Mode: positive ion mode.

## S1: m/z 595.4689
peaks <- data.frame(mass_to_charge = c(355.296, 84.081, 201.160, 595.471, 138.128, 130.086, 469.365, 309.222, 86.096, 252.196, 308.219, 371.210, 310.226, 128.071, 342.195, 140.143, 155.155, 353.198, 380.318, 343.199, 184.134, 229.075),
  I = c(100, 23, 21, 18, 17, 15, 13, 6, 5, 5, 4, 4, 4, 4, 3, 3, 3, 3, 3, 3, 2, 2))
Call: Best ion formula, uncertain: C34H63N2O6+. Estimated probability 0.54. RT = 6.0 min.
Peak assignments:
- 84.081 = C5H10N+
- 86.096 = C5H12N+
- 130.086 = C6H12NO2+
- 138.128 = C9H16N+
- 201.160 = C10H21N2O2+
- 252.196 = C15H26NO2+
- 309.222 = C22H29O+
- 355.296 = C20H39N2O3+
- 469.365 = C26H49N2O5+
- 595.471 = C34H63N2O6+ (precursor)

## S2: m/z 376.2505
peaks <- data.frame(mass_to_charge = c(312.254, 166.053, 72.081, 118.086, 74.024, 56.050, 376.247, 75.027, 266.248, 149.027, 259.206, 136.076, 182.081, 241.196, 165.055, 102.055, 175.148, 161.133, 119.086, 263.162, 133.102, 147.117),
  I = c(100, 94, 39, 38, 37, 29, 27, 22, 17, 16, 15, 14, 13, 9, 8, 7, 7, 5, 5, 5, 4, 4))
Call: C19H38NO4S+; most likely C19H37NO4S as [M+H]+. No structure assigned. Estimated probability 0.93. RT = 6.0 min.
Chance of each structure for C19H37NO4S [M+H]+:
- 4-methylsulfinyl-2-(tetradecanoylamino)butanoic acid, CCCCCCCCCCCCCC(=O)NC(CCS(C)=O)C(=O)O (in silico), p=0.12
- none of these, p=0.88
Peak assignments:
- 56.050 = C3H6N+
- 72.081 = C4H10N+
- 74.024 = C2H4NO2+
- 75.027 = C3H7S+
- 102.055 = C4H8NO2+
- 118.086 = C5H12NO2+
- 119.086 = C9H11+
- 133.102 = C10H13+
- 136.076 = C8H10NO+
- 147.117 = C11H15+
- 149.027 = C5H9O3S+
- 161.133 = C12H17+
- 165.055 = C9H9O3+
- 166.053 = C5H12NO3S+
- 175.148 = C13H19+
- 182.081 = C9H12NO3+
- 241.196 = C18H25+
- 259.206 = C18H27O+
- 266.248 = C17H32NO+
- 312.254 = C18H34NO3+ (CH4OS lost)

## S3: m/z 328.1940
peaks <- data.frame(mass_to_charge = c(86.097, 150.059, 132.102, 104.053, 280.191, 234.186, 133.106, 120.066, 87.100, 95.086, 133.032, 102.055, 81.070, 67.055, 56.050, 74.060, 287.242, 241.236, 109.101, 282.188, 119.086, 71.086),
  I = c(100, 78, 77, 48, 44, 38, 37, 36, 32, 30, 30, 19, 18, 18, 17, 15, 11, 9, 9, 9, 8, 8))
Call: C17H30NO3S+; most likely C17H29NO3S as [M+H]+. No structure assigned. Estimated probability 0.95. RT = 6.0 min.
Peak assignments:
- 56.050 = C3H6N+
- 67.055 = C5H7+
- 71.086 = C5H11+
- 74.060 = C3H8NO+
- 81.070 = C6H9+
- 86.097 = C5H12N+
- 95.086 = C7H11+
- 102.055 = C4H8NO2+
- 104.053 = C4H10NS+
- 109.101 = C8H13+
- 119.086 = C9H11+
- 120.066 = C4H10NO3+
- 132.102 = C6H14NO2+
- 133.032 = C5H9O2S+
- 150.059 = C5H12NO2S+
- 234.186 = C15H24NO+ (C2H6O2S lost)
- 280.191 = C16H26NO3+ (CH4S lost)
- 282.188 = C16H28NOS+ (CH2O2 lost)

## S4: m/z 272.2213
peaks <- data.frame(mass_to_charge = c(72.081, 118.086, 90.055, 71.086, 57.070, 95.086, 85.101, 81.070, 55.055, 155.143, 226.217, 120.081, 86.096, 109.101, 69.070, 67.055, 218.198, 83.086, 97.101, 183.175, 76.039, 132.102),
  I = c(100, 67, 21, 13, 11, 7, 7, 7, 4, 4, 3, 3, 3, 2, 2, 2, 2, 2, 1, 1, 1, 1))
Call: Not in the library, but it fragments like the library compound (CCCCCCCCCCCCCC(=O)NC(CCC)C(=O)O) offset by -56.0626 = -C4H8. 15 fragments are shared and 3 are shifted. Ion C15H30NO3+, neutral C15H29NO3. Probably C4H8 fewer (shorter chain); the site is not known. RT = 6.0 min.
Peak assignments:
- 55.055 = C4H7+
- 57.070 = C4H9+
- 67.055 = C5H7+
- 69.070 = C5H9+
- 71.086 = C5H11+
- 72.081 = C4H10N+
- 76.039 = C2H6NO2+
- 81.070 = C6H9+
- 83.086 = C6H11+
- 85.101 = C6H13+
- 86.096 = C5H12N+
- 90.055 = C3H8NO2+
- 95.086 = C7H11+
- 97.101 = C7H13+
- 109.101 = C8H13+
- 118.086 = C5H12NO2+
- 132.102 = C6H14NO2+
- 155.143 = C10H19O+
- 226.217 = C14H28NO+ (CH2O2 lost)

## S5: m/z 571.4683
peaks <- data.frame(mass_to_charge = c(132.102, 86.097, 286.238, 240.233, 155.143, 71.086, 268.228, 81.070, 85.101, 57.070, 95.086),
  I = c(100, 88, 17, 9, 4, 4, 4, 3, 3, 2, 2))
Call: Ion formula C32H63N2O6+; adduct and structure open. Estimated probability 1.00. RT = 6.0 min.
Chance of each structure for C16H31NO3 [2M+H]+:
- Leu-C10:0, CCCCCCCCCC(=O)NC(CC(C)C)C(=O)O, p=0.30
- 2-(decanoylamino)hexanoic acid, CCCCCCCCCC(=O)NC(CCCC)C(=O)O, p=0.05
- 2-(decanoylamino)-3-methylpentanoic acid, CCCCCCCCCC(=O)NC(C(=O)O)C(C)CC (in silico), p=0.03
- none of these, p=0.62
Peak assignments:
- 86.097 = C5H12N+
- 132.102 = C6H14NO2+
- 155.143 = C10H19O+
- 240.233 = C15H30NO+
- 286.238 = C16H32NO3+

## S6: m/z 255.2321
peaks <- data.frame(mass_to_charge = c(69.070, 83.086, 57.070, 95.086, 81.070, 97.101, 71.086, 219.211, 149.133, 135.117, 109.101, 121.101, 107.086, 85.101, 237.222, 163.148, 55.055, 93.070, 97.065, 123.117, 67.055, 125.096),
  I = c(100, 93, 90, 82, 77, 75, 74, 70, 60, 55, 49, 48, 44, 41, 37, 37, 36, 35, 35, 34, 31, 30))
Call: Ion formula C16H31O2+; adduct and structure open. Estimated probability 1.00. RT = 6.1 min.
Peak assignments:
- 55.055 = C4H7+
- 57.070 = C4H9+
- 67.055 = C5H7+
- 69.070 = C5H9+
- 71.086 = C5H11+
- 81.070 = C6H9+
- 83.086 = C6H11+
- 85.101 = C6H13+
- 93.070 = C7H9+
- 95.086 = C7H11+
- 97.065 = C6H9O+
- 97.101 = C7H13+
- 107.086 = C8H11+
- 109.101 = C8H13+
- 121.101 = C9H13+
- 123.117 = C9H15+
- 125.096 = C8H13O+
- 135.117 = C10H15+
- 219.211 = C16H27+ (2 H2O lost)
- 237.222 = C16H29O+ (H2O lost)

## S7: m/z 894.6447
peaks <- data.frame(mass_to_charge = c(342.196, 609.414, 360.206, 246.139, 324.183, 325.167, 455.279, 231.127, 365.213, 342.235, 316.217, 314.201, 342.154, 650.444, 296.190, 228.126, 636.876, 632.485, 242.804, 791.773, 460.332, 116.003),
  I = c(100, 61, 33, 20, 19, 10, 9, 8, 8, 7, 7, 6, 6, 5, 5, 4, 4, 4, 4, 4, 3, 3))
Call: Unknown. RT = 6.1 min

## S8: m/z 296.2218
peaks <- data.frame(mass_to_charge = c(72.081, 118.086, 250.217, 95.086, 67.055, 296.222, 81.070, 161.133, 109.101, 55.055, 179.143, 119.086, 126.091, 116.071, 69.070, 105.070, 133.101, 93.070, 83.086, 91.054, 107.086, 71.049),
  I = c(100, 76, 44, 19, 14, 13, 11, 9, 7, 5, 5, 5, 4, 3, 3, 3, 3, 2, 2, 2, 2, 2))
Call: Ion formula C17H30NO3+; adduct and structure open. Class: Carboxylic acids and derivatives. Estimated probability 0.99. RT = 6.1 min.
Peak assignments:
- 55.055 = C4H7+
- 67.055 = C5H7+
- 72.081 = C4H10N+
- 81.070 = C6H9+
- 95.086 = C7H11+
- 109.101 = C8H13+
- 118.086 = C5H12NO2+
- 119.086 = C9H11+
- 126.091 = C7H12NO+
- 161.133 = C12H17+
- 179.143 = C12H19O+
- 250.217 = C16H28NO+ (CH2O2 lost)
- 296.222 = C17H30NO3+ (precursor)

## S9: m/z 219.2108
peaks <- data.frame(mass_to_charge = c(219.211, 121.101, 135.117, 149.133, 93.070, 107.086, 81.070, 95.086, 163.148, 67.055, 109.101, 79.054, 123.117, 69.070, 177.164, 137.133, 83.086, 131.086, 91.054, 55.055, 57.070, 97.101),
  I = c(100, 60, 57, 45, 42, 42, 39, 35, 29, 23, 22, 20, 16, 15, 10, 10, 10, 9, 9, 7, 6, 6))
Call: Ion formula C16H27+; adduct and structure open. Estimated probability 1.00. RT = 6.1 min.
Peak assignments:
- 55.055 = C4H7+
- 57.070 = C4H9+
- 67.055 = C5H7+
- 69.070 = C5H9+
- 79.054 = C6H7+
- 81.070 = C6H9+
- 83.086 = C6H11+
- 91.054 = C7H7+
- 93.070 = C7H9+
- 95.086 = C7H11+
- 97.101 = C7H13+
- 107.086 = C8H11+
- 109.101 = C8H13+
- 121.101 = C9H13+ (C7H14 lost)
- 123.117 = C9H15+ (C7H12 lost)
- 135.117 = C10H15+ (C6H12 lost)
- 137.133 = C10H17+ (C6H10 lost)
- 149.133 = C11H17+ (C5H10 lost)
- 163.148 = C12H19+ (C4H8 lost)
- 177.164 = C13H21+ (C3H6 lost)
- 219.211 = C16H27+ (precursor)

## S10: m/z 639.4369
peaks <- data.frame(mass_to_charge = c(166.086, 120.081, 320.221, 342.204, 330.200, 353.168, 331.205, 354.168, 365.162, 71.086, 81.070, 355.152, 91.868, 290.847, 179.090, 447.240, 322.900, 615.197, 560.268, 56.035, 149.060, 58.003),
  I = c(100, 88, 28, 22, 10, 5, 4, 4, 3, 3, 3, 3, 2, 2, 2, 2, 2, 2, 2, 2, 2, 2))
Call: Ion formula C38H59N2O6+; adduct and structure open. Class: Carboxylic acids and derivatives. Estimated probability 0.97. RT = 6.1 min.
Chance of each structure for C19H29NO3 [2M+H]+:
- Phe-C10:0, CCCCCCCCCC(=O)NC(Cc1ccccc1)C(=O)O, p=0.30
- none of these, p=0.70
Peak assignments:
- 120.081 = C8H10N+
- 166.086 = C9H12NO2+
- 342.204 = C18H30O6+•

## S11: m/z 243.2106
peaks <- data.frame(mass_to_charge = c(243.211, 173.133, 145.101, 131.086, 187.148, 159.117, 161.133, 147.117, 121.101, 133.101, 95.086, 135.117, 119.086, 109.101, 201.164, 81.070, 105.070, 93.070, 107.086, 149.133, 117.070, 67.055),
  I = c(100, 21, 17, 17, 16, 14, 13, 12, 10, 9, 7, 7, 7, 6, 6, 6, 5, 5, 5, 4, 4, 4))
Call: Ion formula C18H27+; adduct and structure open. Estimated probability 1.00. RT = 6.1 min.
Chance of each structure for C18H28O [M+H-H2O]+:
- CCC=CCC=CCC=CC=CC(O)CC=CCC (in silico), p=0.04
- CCC=CCC=CC=CC(O)CC=CCC=CCC (in silico), p=0.03
- CCC=CCC=CCC=CCC=CC=CC(O)CC (in silico), p=0.03
- none of these, p=0.90
Peak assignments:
- 67.055 = C5H7+
- 81.070 = C6H9+
- 93.070 = C7H9+
- 95.086 = C7H11+
- 105.070 = C8H9+
- 107.086 = C8H11+
- 109.101 = C8H13+
- 117.070 = C9H9+
- 119.086 = C9H11+
- 121.101 = C9H13+
- 131.086 = C10H11+
- 133.101 = C10H13+
- 135.117 = C10H15+
- 145.101 = C11H13+ (C7H14 lost)
- 147.117 = C11H15+ (C7H12 lost)
- 149.133 = C11H17+ (C7H10 lost)
- 159.117 = C12H15+ (C6H12 lost)
- 161.133 = C12H17+ (C6H10 lost)
- 173.133 = C13H17+ (C5H10 lost)
- 187.148 = C14H19+ (C4H8 lost)
- 201.164 = C15H21+ (C3H6 lost)
- 243.211 = C18H27+ (precursor)

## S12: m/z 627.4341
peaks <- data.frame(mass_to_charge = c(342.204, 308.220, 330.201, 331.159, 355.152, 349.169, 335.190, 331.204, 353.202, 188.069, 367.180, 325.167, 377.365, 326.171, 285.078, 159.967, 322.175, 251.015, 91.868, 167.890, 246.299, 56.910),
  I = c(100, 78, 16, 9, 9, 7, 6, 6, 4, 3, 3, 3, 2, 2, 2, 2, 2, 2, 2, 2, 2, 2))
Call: Unassigned. RT = 6.2 min

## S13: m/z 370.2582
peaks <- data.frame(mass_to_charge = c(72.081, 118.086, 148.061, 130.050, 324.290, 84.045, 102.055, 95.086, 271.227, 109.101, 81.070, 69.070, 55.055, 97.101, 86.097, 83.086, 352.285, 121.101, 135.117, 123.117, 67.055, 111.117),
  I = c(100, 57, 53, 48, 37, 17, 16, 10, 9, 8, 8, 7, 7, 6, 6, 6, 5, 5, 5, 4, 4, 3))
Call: [M+H]+ of FA 15:1 amide of glutamic acid, C20H35NO5; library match, given at the level the spectrum supports. RT = 6.2 min.
Peak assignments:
- 55.055 = C4H7+
- 67.055 = C5H7+
- 69.070 = C5H9+
- 72.081 = C4H10N+
- 81.070 = C6H9+
- 83.086 = C6H11+
- 84.045 = C4H6NO+
- 86.097 = C5H12N+
- 95.086 = C7H11+
- 97.101 = C7H13+
- 102.055 = C4H8NO2+
- 109.101 = C8H13+
- 111.117 = C8H15+
- 118.086 = C5H12NO2+
- 121.101 = C9H13+
- 123.117 = C9H15+
- 130.050 = C5H8NO3+
- 135.117 = C10H15+
- 148.061 = C5H10NO4+
- 271.227 = C16H31O3+ (C4H5NO2 lost)

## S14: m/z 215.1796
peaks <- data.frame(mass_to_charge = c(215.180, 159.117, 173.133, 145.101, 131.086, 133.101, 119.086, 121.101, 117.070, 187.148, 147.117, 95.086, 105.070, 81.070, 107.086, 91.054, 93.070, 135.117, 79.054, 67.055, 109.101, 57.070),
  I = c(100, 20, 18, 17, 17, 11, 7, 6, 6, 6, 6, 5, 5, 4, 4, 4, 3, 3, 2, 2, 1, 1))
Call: Ion formula C16H23+; adduct and structure open. Estimated probability 1.00. RT = 6.2 min.
Peak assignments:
- 57.070 = C4H9+
- 67.055 = C5H7+
- 79.054 = C6H7+
- 81.070 = C6H9+
- 91.054 = C7H7+
- 93.070 = C7H9+
- 95.086 = C7H11+
- 105.070 = C8H9+
- 107.086 = C8H11+
- 109.101 = C8H13+
- 117.070 = C9H9+ (C7H14 lost)
- 119.086 = C9H11+ (C7H12 lost)
- 121.101 = C9H13+ (C7H10 lost)
- 131.086 = C10H11+ (C6H12 lost)
- 133.101 = C10H13+ (C6H10 lost)
- 135.117 = C10H15+ (C6H8 lost)
- 145.101 = C11H13+ (C5H10 lost)
- 147.117 = C11H15+ (C5H8 lost)
- 159.117 = C12H15+ (C4H8 lost)
- 173.133 = C13H17+ (C3H6 lost)
- 187.148 = C14H19+ (C2H4 lost)
- 215.180 = C16H23+ (precursor)

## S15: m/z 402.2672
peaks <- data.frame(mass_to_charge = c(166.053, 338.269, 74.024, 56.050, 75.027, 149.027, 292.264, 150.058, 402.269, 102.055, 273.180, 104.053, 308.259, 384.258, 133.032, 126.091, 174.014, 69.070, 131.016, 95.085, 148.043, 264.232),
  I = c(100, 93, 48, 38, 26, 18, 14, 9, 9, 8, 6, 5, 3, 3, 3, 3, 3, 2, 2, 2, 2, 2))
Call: C21H40NO4S+; most likely C21H39NO4S as [M+H]+. No structure assigned. Estimated probability 0.95. RT = 6.2 min.
Peak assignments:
- 56.050 = C3H6N+
- 74.024 = C2H4NO2+
- 75.027 = C3H7S+
- 102.055 = C4H8NO2+
- 104.053 = C4H10NS+
- 149.027 = C5H9O3S+
- 150.058 = C5H12NO2S+
- 166.053 = C5H12NO3S+
- 292.264 = C19H34NO+
- 338.269 = C20H36NO3+ (CH4OS lost)
- 402.269 = C21H40NO4S+ (precursor)

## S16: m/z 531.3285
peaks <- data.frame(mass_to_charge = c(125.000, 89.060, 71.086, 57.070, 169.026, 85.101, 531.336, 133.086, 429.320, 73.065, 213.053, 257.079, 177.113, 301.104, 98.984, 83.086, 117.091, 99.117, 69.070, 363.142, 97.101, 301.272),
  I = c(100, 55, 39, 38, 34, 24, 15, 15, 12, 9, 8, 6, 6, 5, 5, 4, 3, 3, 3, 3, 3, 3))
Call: C24H52O10P+; most likely C24H51O10P as [M+H]+. No structure assigned. Estimated probability 0.95. RT = 6.2 min.
Chance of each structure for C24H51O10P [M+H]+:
- CCCCCCCCCCCCOCCOCCOCCOCCOCCOCCOP(=O)(O)O (in silico), p=0.21
- none of these, p=0.79
Peak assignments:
- 57.070 = C4H9+
- 71.086 = C5H11+
- 73.065 = C4H9O+
- 83.086 = C6H11+
- 85.101 = C6H13+
- 89.060 = C4H9O2+
- 98.984 = H4O4P+
- 125.000 = C2H6O4P+
- 133.086 = C6H13O3+
- 169.026 = C4H10O5P+
- 177.113 = C8H17O4+
- 213.053 = C6H14O6P+
- 257.079 = C8H18O7P+
- 301.104 = C10H22O8P+
- 429.320 = C24H45O6+
- 531.336 = C24H52O10P+ (precursor)

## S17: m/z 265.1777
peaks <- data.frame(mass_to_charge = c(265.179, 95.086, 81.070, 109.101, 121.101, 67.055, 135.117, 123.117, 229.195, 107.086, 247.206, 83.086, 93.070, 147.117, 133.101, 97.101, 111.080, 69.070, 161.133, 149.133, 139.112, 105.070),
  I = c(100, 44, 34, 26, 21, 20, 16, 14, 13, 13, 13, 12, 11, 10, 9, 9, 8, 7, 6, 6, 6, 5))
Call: Ion formula C14H26NaO3+; adduct and structure open. Another ion of the same compound would help confirm this. Estimated probability 0.96. RT = 6.3 min.
Peak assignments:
- 67.055 = C5H7+
- 69.070 = C5H9+
- 81.070 = C6H9+
- 83.086 = C6H11+
- 93.070 = C7H9+
- 95.086 = C7H11+
- 97.101 = C7H13+
- 105.070 = C8H9+
- 107.086 = C8H11+
- 109.101 = C8H13+
- 111.080 = C7H11O+
- 121.101 = C9H13+
- 123.117 = C9H15+
- 133.101 = C10H13+
- 135.117 = C10H15+
- 139.112 = C9H15O+
- 147.117 = C11H15+
- 149.133 = C11H17+
- 161.133 = C12H17+
- 265.179 = C14H26NaO3+ (precursor)

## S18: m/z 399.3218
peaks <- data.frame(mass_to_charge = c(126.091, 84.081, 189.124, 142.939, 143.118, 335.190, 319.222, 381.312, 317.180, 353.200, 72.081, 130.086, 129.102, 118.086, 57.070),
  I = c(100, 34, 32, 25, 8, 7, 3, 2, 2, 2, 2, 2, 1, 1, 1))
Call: C22H43N2O4+; most likely C22H42N2O4 as [M+H]+. No structure assigned. Estimated probability 0.97. RT = 6.3 min.
Chance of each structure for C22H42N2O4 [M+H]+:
- CCCCCCCCCCCCCC(=O)NCCCCC(NC(C)=O)C(=O)O (in silico), p=0.09
- CCCCCCCCCCCCCC(=O)NC(CCCCNC(C)=O)C(=O)O (in silico), p=0.08
- none of these, p=0.83
Peak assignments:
- 84.081 = C5H10N+
- 126.091 = C7H12NO+
- 143.118 = C7H15N2O+
- 189.124 = C8H17N2O3+

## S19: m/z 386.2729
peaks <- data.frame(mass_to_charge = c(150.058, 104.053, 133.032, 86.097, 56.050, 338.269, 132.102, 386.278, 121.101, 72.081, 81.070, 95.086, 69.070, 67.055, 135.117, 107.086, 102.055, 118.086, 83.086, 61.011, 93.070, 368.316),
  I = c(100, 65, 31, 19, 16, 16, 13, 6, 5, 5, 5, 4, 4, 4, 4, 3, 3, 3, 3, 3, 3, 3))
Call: Tentative: FA 16:1 amide of methionine (C21H39NO3S, [M+H]+). RT = 6.3 min.
Peak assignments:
- 56.050 = C3H6N+
- 61.011 = C2H5S+
- 67.055 = C5H7+
- 69.070 = C5H9+
- 81.070 = C6H9+
- 83.086 = C6H11+
- 93.070 = C7H9+
- 95.086 = C7H11+
- 102.055 = C4H8NO2+
- 104.053 = C4H10NS+
- 107.086 = C8H11+
- 121.101 = C9H13+
- 133.032 = C5H9O2S+
- 135.117 = C10H15+
- 150.058 = C5H12NO2S+
- 338.269 = C20H36NO3+ (CH4S lost)

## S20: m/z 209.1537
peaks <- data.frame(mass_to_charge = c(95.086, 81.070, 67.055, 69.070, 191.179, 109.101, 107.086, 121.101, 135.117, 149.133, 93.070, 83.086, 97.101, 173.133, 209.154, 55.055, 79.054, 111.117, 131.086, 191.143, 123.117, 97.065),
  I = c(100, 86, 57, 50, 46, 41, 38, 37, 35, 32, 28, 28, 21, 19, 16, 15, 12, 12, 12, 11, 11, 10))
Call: Ion formula C13H21O2+; adduct and structure open. Estimated probability 0.99. RT = 6.3 min.
Peak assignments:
- 55.055 = C4H7+
- 67.055 = C5H7+
- 69.070 = C5H9+
- 79.054 = C6H7+
- 81.070 = C6H9+
- 83.086 = C6H11+
- 93.070 = C7H9+
- 95.086 = C7H11+
- 97.065 = C6H9O+
- 97.101 = C7H13+
- 107.086 = C8H11+
- 109.101 = C8H13+
- 111.117 = C8H15+ (C5H6O2 lost)
- 121.101 = C9H13+ (C4H8O2 lost)
- 123.117 = C9H15+ (C4H6O2 lost)
- 131.086 = C10H11+ (C3H10O2 lost)
- 135.117 = C10H15+ (C3H6O2 lost)
- 149.133 = C11H17+ (C2H4O2 lost)
- 173.133 = C13H17+ (2 H2O lost)
- 191.143 = C13H19O+ (H2O lost)
- 209.154 = C13H21O2+ (precursor)

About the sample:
Species named by the depositors: Bacteria
Instrument: Q Exactive
Strain: JB182
Project: Cheese culture extracts 20190516
